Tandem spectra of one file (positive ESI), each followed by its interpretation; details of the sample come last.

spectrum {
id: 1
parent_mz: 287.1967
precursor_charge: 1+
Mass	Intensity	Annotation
69.0707	107	C5H9+
70.0660	305	C4H8N+
72.0816	608	C4H10N+
84.0815	511	C5H10N+
86.0971	999	C5H12N+
88.0400	121	C3H6NO2+
110.0718	90
116.0711	189	C5H10NO2+
120.0812	138	C8H10N+
129.1026	340	C6H13N2O+
132.1023	140	C6H14NO2+
143.1182	90	C7H15N2O+
170.0602	85
175.1196	93
201.1239	77	C9H17N2O3+
224.1647	148	C13H22NO2+
233.1651	80	C14H21N2O+
241.1916	144	C13H25N2O2+
251.1758	408	C14H23N2O2+
269.1865	393	C14H25N2O3+
270.1702	374	C14H24NO4+
287.1974	791	C14H27N2O4+ (precursor)
}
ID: Ion C14H27N2O4+, likely [M+H]+ of C14H26N2O4; structure open. Estimated probability 0.76. tR 502 s.

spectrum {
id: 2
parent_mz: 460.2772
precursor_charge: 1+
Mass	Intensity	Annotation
70.0659	181	C4H8N+
72.0815	999	C4H10N+
74.0608	160	C3H8NO+
84.0451	65	C4H6NO+
84.0814	105	C5H10N+
86.0970	418	C5H12N+
102.0555	53	C4H8NO2+
116.0710	93	C5H10NO2+
120.0811	51	C8H10N+
129.1026	179	C6H13N2O+
136.0760	116	C8H10NO+
143.1181	538	C7H15N2O+
171.1130	740	C8H15N2O2+
173.0925	74	C7H13N2O3+
173.1287	191	C8H17N2O2+
183.1133	51	C9H15N2O2+
191.1030	460	C7H15N2O4+
201.1237	579	C9H17N2O3+
225.1600	136	C12H21N2O2+
270.1817	159	C13H24N3O3+
272.1610	140	C12H22N3O4+
290.1720	54	C12H24N3O5+
}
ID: Ion C20H38N5O7+, likely [M+H]+ of C20H37N5O7; structure open. Class: Carboxylic acids and derivatives. Estimated probability 0.98. tR 503 s.

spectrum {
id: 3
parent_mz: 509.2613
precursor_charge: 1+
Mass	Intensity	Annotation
72.0815	667	C4H10N+
84.0450	163	C4H6NO+
84.0814	203	C5H10N+
86.0970	311	C5H12N+
101.0714	162	C4H9N2O+
102.0554	120	C4H8NO2+
110.0717	375	C5H8N3+
116.0710	216	C5H10NO2+
129.1025	152	C6H13N2O+
136.0759	217	C8H10NO+
156.0770	183	C6H10N3O2+
171.1494	999	C9H19N2O+
182.0815	355	C9H12NO3+
195.0651	97
199.1445	580	C10H19N2O2+
201.0697	218
201.1237	126	C9H17N2O3+
213.1237	191	C10H17N2O3+
217.0822	100	C8H13N2O5+
229.1185	177	C10H17N2O4+
247.1079	496	C13H15N2O3+
293.1135	984	C14H17N2O5+
}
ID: Ion C24H37N4O8+, likely [M+H]+ of C24H36N4O8; structure open. Estimated probability 1.00. tR 503 s.
Candidates for C24H36N4O8 [M+H]+, with the chance of each: CC(C)C(N)C(=O)NC(C(=O)NC(CCC(=O)O)C(=O)NC(Cc1ccc(O)cc1)C(=O)O)C(C)C (in silico) (0.12); not listed (0.88)

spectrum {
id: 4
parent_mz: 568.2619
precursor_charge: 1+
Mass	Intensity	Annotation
70.0660	119	C4H8N+
72.0816	84	C4H10N+
74.0608	320	C3H8NO+
84.0451	167	C4H6NO+
86.0971	999	C5H12N+
136.0760	233	C8H10NO+
141.0661	155	C6H9N2O2+
159.0767	153	C6H11N2O3+
171.0769	140	C7H11N2O3+
171.1131	540	C8H15N2O2+
182.0816	352	C9H12NO3+
184.1085	96	C8H14N3O2+
189.0874	172	C7H13N2O4+
199.0718	170	C8H11N2O4+
217.0824	370	C8H13N2O5+
226.1554	88	C11H20N3O2+
251.1030	125	C12H15N2O4+
256.0933	344	C10H14N3O5+
272.1612	88	C12H22N3O4+
274.1039	105	C10H16N3O6+
297.1088	310	C13H17N2O6+
437.1679	150	C19H25N4O8+
}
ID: Ion C25H38N5O10+, likely [M+H]+ of C25H37N5O10; structure open. Class: Polypeptides. Estimated probability 0.99. tR 504 s.
Candidates for C25H37N5O10 [M+H]+, with the chance of each: CCC(C)C(N)C(=O)NCC(=O)NC(C(=O)NC(CC(=O)O)C(=O)NC(Cc1ccc(O)cc1)C(=O)O)C(C)O (in silico) (0.15); not listed (0.85)

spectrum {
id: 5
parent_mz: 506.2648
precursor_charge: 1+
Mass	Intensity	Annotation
70.0660	211	C4H8N+
72.0816	173	C4H10N+
74.0608	67	C3H8NO+
84.0815	307	C5H10N+
86.0971	208	C5H12N+
104.0535	56	C4H10NS+
110.0718	66	C5H8N3+
116.0711	110	C5H10NO2+
120.0812	65	C8H10N+
129.1026	999	C6H13N2O+
136.0760	71	C8H10NO+
167.1184	59	C9H15N2O+
185.1290	112	C9H17N2O2+
201.1239	86	C9H17N2O3+
219.1342	96	C9H19N2O4+
270.1276	577
288.1382	90	C12H22N3O3S+
327.1493	293
371.1754	116	C16H27N4O4S+
389.1862	141	C16H29N4O5S+
488.2566	69	C21H38N5O6S+
506.2621	56	C21H40N5O7S+ (precursor)
}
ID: Ion C21H40N5O7S+, likely [M+H]+ of C21H39N5O7S; structure open. Class: Polypeptides. Estimated probability 0.95. tR 505 s.

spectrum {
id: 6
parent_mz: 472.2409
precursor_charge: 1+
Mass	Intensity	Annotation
70.0659	999	C4H8N+
72.0816	480	C4H10N+
84.0450	143	C4H6NO+
84.0815	205	C5H10N+
86.0971	702	C5H12N+
101.0715	119	C4H9N2O+
116.0710	252	C5H10NO2+
129.1026	262	C6H13N2O+
143.1182	145	C7H15N2O+
146.0272	111
163.0392	117	C9H7O3+
172.1448	126	C8H18N3O+
185.0923	117	C8H13N2O3+
201.1238	108	C9H17N2O3+
204.1025	188	C12H14NO2+
213.0874	403	C9H13N2O4+
215.1395	118	C10H19N2O3+
244.0931	159	C9H14N3O5+
245.1137	136	C10H17N2O5+
292.2025	320	C16H26N3O2+
302.1353	570	C12H20N3O6+
454.2346	106
}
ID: Ion C20H34N5O8+, likely [M+H]+ of C20H33N5O8; structure open. Class: Polypeptides. Estimated probability 0.95. tR 506 s.

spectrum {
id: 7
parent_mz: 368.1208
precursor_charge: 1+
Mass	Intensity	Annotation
70.0659	141	C4H8N+
72.0816	162	C4H10N+
84.0451	41	C4H6NO+
84.0814	120	C5H10N+
86.0970	243	C5H12N+
110.0717	52	C5H8N3+
116.0710	72	C5H10NO2+
117.0550	50	C5H9O3+
120.0811	99	C8H10N+
129.1026	159	C6H13N2O+
136.0621	49	C5H6N5+
136.0759	36
156.0770	62	C6H10N3O2+
157.1337	47
162.0776	47
206.0676	53	C8H8N5O2+
234.0624	67
252.0729	999	C9H10N5O4+
281.1501	292
282.1534	303
350.1344	81
351.1380	96
}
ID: Ion C14H18N5O7+, likely [M+H]+ of C14H17N5O7; structure open. Class: Purine nucleosides. Estimated probability 0.99. tR 507 s.
Candidates for C14H17N5O7 [M+H]+, with the chance of each: O=C(O)CC(Nc1ncnc2c1ncn2C1CC(O)C(CO)O1)C(=O)O (in silico) (0.22); not listed (0.78)

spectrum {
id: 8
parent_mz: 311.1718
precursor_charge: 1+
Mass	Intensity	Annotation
70.0660	176	C4H8N+
72.0816	167	C4H10N+
84.0451	51	C4H6NO+
84.0815	256	C5H10N+
86.0971	289	C5H12N+
110.0718	72	C5H8N3+
116.0711	116	C5H10NO2+
120.0812	127	C8H10N+
129.1026	190	C6H13N2O+
130.0866	57	C6H12NO2+
136.0760	66	C8H10NO+
149.0710	41	C8H9N2O+
151.0869	113	C8H11N2O+
152.0710	116	C8H10NO2+
166.0981	69	C8H12N3O+
177.0663	386	C9H9N2O2+
194.0930	250	C9H12N3O2+
195.0772	44	C9H11N2O3+
248.1398	851	C13H18N3O2+
276.1347	124	C14H18N3O3+
293.1502	50
294.1454	999	C14H20N3O4+
}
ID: Composition C14H23N4O4+; not identified further. Estimated probability 0.98. tR 508 s.

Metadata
Species: Mus musculus
Instrument: Q-Exactive
Study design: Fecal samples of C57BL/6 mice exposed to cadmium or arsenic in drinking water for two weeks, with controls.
Strain: C57BL/6
Time: 2 weeks exposure
Method: nanoLC Q-Exactive positive DDA
Medium: drinking water
Material: feces
Data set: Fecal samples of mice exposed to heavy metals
